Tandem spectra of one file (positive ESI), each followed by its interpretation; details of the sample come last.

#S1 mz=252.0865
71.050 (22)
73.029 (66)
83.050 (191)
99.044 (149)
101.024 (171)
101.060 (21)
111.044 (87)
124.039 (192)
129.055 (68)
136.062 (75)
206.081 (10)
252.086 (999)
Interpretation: The ion is C12H14NO5+. (p = 0.92). RT = 1.6 min.
Peak formulas, by exact mass: 71.050: C4H7O+; 73.029: C3H5O2+; 83.050: C5H7O+; 99.044: C5H7O2+; 101.024: C4H5O3+; 101.060: C5H9O2+; 111.044: C6H7O2+; 124.039: C6H6NO2+; 129.055: C6H9O3+; 206.081: C11H12NO3+ (loss of CH2O2); 252.086: precursor

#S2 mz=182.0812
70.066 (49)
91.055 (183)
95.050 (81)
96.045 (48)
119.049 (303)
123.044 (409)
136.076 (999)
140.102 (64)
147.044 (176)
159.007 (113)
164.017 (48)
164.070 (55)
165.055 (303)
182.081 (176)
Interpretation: Neutral formula C9H11NO3 ([M+H]+); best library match Tyrosine, SMILES NC(Cc1ccc(O)cc1)C(=O)O. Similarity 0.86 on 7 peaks. RT = 1.6 min.
Peak formulas, by exact mass: 91.055: C7H7+ (loss of C2H5NO3); 95.050: C6H7O+ (loss of C3H5NO2); 119.049: C8H7O+ (loss of CH5NO2); 123.044: C7H7O2+ (loss of C2H5NO); 136.076: C8H10NO+ (loss of CH2O2); 147.044: C9H7O2+ (loss of H2O + NH3); 165.055: C9H9O3+ (loss of NH3); 182.081: precursor

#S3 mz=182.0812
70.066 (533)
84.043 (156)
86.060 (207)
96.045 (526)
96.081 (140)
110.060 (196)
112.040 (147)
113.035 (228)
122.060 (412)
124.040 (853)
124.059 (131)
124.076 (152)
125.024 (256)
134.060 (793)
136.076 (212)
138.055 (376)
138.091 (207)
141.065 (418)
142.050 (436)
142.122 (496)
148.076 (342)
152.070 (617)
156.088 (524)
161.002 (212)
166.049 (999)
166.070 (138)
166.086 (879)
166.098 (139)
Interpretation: The ion is C9H12NO3+. (p = 1.00). RT = 1.8 min.
Peak formulas, by exact mass: 70.066: C4H8N+; 86.060: C4H8NO+ (loss of C5H4O2); 96.045: C5H6NO+ (loss of C4H6O2); 96.081: C6H10N+ (loss of C3H2O3); 110.060: C6H8NO+ (loss of C3H4O2); 112.040: C5H6NO2+ (loss of C4H6O); 122.060: C7H8NO+ (loss of C2H4O2); 124.040: C6H6NO2+ (loss of C3H6O); 124.076: C7H10NO+ (loss of C2H2O2); 125.024: C6H5O3+ (loss of C3H7N); 134.060: C8H8NO+ (loss of CH4O2); 136.076: C8H10NO+ (loss of CH2O2); 138.055: C7H8NO2+ (loss of C2H4O); 138.091: C8H12NO+ (loss of CO2); 142.050: C6H8NO3+ (loss of C3H4); 152.070: C8H10NO2+ (loss of CH2O); 166.049: C8H8NO3+ (loss of CH4)

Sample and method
Sample origin: Streptomyces scabiei
Mass spectrometer: Q Exactive
Sample: genotype: wild type; extract: ethyl acetate; medium: modified MYM agar; strain: 87.22
Study: Streptomyces scabiei 87.22 MYMm/YMSm/OBA positive and negative ionization mode
Keywords: plant pathogen Streptomyces scabiei
Repository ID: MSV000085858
